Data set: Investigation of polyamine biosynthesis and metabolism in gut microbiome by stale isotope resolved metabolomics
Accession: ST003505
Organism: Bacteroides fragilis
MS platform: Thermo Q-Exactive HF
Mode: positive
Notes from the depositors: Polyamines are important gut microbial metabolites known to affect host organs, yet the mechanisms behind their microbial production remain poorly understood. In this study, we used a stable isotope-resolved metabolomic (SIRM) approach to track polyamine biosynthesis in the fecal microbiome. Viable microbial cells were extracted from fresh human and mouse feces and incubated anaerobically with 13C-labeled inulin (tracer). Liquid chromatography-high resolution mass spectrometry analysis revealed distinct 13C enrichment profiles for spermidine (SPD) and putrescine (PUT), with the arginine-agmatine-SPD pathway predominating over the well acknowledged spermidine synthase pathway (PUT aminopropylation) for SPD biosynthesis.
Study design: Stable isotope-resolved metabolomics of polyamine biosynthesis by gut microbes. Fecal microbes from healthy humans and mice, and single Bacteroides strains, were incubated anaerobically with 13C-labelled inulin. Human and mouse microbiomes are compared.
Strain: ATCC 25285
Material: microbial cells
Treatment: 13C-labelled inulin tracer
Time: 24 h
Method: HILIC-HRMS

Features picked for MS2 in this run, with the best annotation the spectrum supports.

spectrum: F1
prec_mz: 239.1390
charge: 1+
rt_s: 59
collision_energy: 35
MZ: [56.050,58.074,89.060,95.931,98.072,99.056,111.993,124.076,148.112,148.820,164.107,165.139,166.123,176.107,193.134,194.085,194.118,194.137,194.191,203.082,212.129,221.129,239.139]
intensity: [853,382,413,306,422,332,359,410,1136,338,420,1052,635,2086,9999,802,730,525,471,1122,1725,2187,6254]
Composition C12H19N2O3+; not identified further. Class: Carboxylic acids and derivatives. Estimated probability 0.98.
Assigned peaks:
- 56.050: C3H6N+
- 124.076: C7H10NO+
- 148.112: C10H14N+ loss of C2H5NO3
- 164.107: C10H14NO+ loss of C2H5NO2
- 165.139: C10H17N2+ loss of C2H2O3
- 166.123: C10H16NO+ loss of C2H3NO2
- 176.107: C11H14NO+ loss of CH5NO2
- 193.134: C11H17N2O+ loss of CH2O2
- 194.118: C11H16NO2+ loss of CH3NO
- 212.129: C11H18NO3+ loss of HCN
- 221.129: C12H17N2O2+ loss of H2O
- 239.139: C12H19N2O3+ precursor

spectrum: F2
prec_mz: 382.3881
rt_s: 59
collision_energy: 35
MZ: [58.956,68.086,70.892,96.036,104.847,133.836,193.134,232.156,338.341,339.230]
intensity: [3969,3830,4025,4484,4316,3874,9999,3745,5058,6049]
No annotation.

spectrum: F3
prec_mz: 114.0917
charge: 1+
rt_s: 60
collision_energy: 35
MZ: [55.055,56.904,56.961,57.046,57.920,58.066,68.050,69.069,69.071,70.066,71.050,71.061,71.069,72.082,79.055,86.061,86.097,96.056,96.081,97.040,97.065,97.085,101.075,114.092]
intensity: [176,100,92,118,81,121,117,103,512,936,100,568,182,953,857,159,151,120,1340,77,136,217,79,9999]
Composition C6H12NO+; not identified further. Estimated probability 1.00.
Assigned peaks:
- 55.055: C4H7+ loss of C2H5NO
- 58.066: C3H8N+ loss of C3H4O
- 68.050: C4H6N+ loss of C2H6O
- 69.071: C5H9+ loss of CH3NO
- 70.066: C4H8N+ loss of C2H4O
- 71.050: C4H7O+ loss of C2H5N
- 72.082: C4H10N+ loss of C2H2O
- 79.055: C6H7+ loss of H2O + NH3
- 86.061: C4H8NO+ loss of C2H4
- 86.097: C5H12N+ loss of CO
- 96.081: C6H10N+ loss of H2O
- 97.065: C6H9O+ loss of NH3
- 114.092: C6H12NO+ precursor

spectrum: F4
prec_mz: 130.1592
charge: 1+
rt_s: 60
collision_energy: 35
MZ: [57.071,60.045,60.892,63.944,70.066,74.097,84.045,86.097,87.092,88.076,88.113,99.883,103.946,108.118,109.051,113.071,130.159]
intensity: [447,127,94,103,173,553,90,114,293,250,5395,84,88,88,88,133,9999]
Composition C8H20N+; not identified further. Class: Organonitrogen compounds. Estimated probability 1.00.
Assigned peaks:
- 57.071: C4H9+ loss of C4H11N
- 74.097: C4H12N+ loss of C4H8
- 88.113: C5H14N+ loss of C3H6
- 130.159: C8H20N+ precursor

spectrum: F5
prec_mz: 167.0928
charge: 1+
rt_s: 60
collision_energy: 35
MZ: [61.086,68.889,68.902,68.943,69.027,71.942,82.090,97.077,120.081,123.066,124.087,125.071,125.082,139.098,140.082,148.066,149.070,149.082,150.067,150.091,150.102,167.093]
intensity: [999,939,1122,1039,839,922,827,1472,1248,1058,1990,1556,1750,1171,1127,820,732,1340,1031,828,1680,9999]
Composition C7H11N4O+; not identified further. Estimated probability 0.91.
Assigned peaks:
- 97.077: C5H9N2+ loss of C2H2N2O
- 123.066: C5H7N4+ loss of C2H4O
- 124.087: C6H10N3+ loss of HNCO
- 125.071: C6H9N2O+ loss of CH2N2
- 125.082: C5H9N4+ loss of C2H2O
- 139.098: C6H11N4+ loss of CO
- 140.082: C6H10N3O+ loss of HCN
- 149.082: C7H9N4+ loss of H2O
- 150.067: C7H8N3O+ loss of NH3
- 150.091: C7H10N4+•
- 167.093: C7H11N4O+ precursor

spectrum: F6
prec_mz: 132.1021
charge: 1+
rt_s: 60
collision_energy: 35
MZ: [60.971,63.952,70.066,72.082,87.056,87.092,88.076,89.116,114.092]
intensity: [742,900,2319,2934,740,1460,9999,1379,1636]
Ion C6H14NO2+, likely [M+H]+ of C6H13NO2; structure open. Estimated probability 0.84.
Ranked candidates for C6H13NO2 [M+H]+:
- 4-(2-Hydroxyethyl)morpholine, OCCN1CCOCC1, p=17%
- something else, p=83%
Assigned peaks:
- 70.066: C4H8N+ loss of C2H6O2
- 72.082: C4H10N+ loss of C2H4O2
- 88.076: C4H10NO+ loss of C2H4O
- 114.092: C6H12NO+ loss of H2O

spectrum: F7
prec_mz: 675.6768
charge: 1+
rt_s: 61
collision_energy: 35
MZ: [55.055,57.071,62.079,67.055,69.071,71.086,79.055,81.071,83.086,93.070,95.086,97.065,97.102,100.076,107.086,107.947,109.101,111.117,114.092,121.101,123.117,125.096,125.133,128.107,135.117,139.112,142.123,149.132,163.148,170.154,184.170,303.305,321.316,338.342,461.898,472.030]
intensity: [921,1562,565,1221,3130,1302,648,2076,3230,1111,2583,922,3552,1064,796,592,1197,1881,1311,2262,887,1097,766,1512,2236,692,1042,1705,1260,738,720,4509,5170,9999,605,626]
Composition C44H87N2O2+; not identified further. Class: Fatty Acyls. Estimated probability 0.99.
Assigned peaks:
- 55.055: C4H7+
- 57.071: C4H9+
- 67.055: C5H7+
- 69.071: C5H9+
- 71.086: C5H11+
- 79.055: C6H7+
- 81.071: C6H9+
- 83.086: C6H11+
- 93.070: C7H9+
- 95.086: C7H11+
- 97.065: C6H9O+
- 97.102: C7H13+
- 100.076: C5H10NO+
- 107.086: C8H11+
- 109.101: C8H13+
- 111.117: C8H15+
- 114.092: C6H12NO+
- 121.101: C9H13+
- 123.117: C9H15+
- 125.096: C8H13O+
- 125.133: C9H17+
- 128.107: C7H14NO+
- 135.117: C10H15+
- 139.112: C9H15O+
- 142.123: C8H16NO+
- 149.132: C11H17+
- 163.148: C12H19+
- 170.154: C10H20NO+
- 184.170: C11H22NO+
- 303.305: C22H39+
- 321.316: C22H41O+
- 338.342: C22H44NO+

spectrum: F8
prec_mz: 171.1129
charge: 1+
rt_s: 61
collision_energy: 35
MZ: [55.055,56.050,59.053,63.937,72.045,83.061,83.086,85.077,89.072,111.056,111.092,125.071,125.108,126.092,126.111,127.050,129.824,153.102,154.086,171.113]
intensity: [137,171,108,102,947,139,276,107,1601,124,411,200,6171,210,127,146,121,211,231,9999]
Composition C8H15N2O2+; not identified further. Estimated probability 0.99.
Assigned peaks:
- 72.045: C3H6NO+ loss of C5H9NO
- 83.086: C6H11+ loss of C2H4N2O2
- 89.072: C3H9N2O+ loss of C5H6O
- 111.092: C6H11N2+ loss of C2H4O2
- 125.108: C7H13N2+ loss of CH2O2
- 171.113: C8H15N2O2+ precursor

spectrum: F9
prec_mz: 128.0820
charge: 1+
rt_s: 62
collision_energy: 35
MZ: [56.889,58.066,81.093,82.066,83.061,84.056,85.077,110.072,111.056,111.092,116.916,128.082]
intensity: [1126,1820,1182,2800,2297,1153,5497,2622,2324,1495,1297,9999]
Composition C5H10N3O+; not identified further. Estimated probability 1.00.
Assigned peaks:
- 58.066: C3H8N+ loss of C2H2N2O
- 83.061: C4H7N2+ loss of CH3NO
- 84.056: C3H6N3+ loss of C2H4O
- 85.077: C4H9N2+ loss of HNCO
- 110.072: C5H8N3+ loss of H2O
- 111.056: C5H7N2O+ loss of NH3
- 128.082: C5H10N3O+ precursor

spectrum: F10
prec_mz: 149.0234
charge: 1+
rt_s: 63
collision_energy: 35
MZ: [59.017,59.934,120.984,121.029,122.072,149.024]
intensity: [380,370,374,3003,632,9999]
Composition C8H5O3+; not identified further. Estimated probability 0.96.
Assigned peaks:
- 121.029: C7H5O2+ loss of CO
- 149.024: C8H5O3+ precursor

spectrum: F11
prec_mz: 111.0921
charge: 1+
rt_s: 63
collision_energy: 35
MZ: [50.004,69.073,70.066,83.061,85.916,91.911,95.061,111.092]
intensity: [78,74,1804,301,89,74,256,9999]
Composition C6H11N2+; not identified further. Estimated probability 0.99.
Assigned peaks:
- 70.066: C4H8N+ loss of C2H3N
- 83.061: C4H7N2+ loss of C2H4
- 95.061: C5H7N2+ loss of CH4
- 111.092: C6H11N2+ precursor

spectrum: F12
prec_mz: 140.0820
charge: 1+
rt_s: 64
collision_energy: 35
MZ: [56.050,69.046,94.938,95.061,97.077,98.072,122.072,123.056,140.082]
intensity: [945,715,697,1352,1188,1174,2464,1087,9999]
Composition C6H10N3O+; not identified further. Estimated probability 1.00.
Assigned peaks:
- 56.050: C3H6N+ loss of C3H4N2O
- 69.046: C3H5N2+ loss of C3H5NO
- 95.061: C5H7N2+ loss of CH3NO
- 97.077: C5H9N2+ loss of HNCO
- 98.072: C4H8N3+ loss of C2H2O
- 122.072: C6H8N3+ loss of H2O
- 123.056: C6H7N2O+ loss of NH3
- 140.082: C6H10N3O+ precursor

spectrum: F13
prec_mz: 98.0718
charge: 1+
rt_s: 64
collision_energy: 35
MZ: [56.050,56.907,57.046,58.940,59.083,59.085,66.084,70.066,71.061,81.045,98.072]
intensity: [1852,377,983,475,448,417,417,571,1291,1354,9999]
Composition C4H8N3+; not identified further. Estimated probability 0.99.
Assigned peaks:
- 56.050: C3H6N+ loss of CH2N2
- 57.046: C2H5N2+ loss of C2H3N
- 71.061: C3H7N2+ loss of HCN
- 81.045: C4H5N2+ loss of NH3
- 98.072: C4H8N3+ precursor

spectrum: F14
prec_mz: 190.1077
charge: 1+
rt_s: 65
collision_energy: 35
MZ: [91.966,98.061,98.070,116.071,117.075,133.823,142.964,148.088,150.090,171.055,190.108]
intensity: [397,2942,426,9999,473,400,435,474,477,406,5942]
Composition C8H16NO4+; not identified further. Class: Carboxylic acids and derivatives. Estimated probability 1.00.
Assigned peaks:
- 98.061: C5H8NO+ loss of C3H8O3
- 116.071: C5H10NO2+ loss of C3H6O2
- 190.108: C8H16NO4+ precursor

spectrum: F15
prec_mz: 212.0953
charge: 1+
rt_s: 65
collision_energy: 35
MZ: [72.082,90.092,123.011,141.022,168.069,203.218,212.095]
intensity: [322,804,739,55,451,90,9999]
Composition C7H18NO4S+; not identified further. Class: Organic sulfonic acids and derivatives. Estimated probability 1.00.
Assigned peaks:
- 72.082: C4H10N+
- 90.092: C4H12NO+
- 123.011: C3H7O3S+ loss of C4H11NO
- 141.022: C3H9O4S+ loss of C4H9N
- 168.069: C5H14NO3S+ loss of C2H4O
- 212.095: C7H18NO4S+ precursor

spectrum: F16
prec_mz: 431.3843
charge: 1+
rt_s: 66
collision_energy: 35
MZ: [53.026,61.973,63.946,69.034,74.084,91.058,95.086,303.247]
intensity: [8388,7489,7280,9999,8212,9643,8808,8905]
No confident match or formula.

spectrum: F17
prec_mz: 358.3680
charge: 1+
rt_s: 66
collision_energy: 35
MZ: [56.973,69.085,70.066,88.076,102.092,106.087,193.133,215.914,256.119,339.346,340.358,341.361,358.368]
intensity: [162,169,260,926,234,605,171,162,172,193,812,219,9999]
Composition C22H48NO2+; not identified further. Estimated probability 1.00.
Assigned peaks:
- 340.358: C22H46NO+ loss of H2O
- 358.368: C22H48NO2+ precursor

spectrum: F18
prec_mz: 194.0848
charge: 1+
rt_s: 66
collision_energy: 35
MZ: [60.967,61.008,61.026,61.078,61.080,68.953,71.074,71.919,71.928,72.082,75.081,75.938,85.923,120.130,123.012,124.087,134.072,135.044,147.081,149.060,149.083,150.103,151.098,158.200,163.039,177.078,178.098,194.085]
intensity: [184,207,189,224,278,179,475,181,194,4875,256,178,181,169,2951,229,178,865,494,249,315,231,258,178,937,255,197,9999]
Composition C7H16NO3S+; not identified further. Another ion of the same compound would help confirm this. Estimated probability 0.98.
Assigned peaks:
- 72.082: C4H10N+
- 75.081: C4H11O+
- 123.012: C3H7O3S+ loss of C4H9N
- 194.085: C7H16NO3S+ precursor
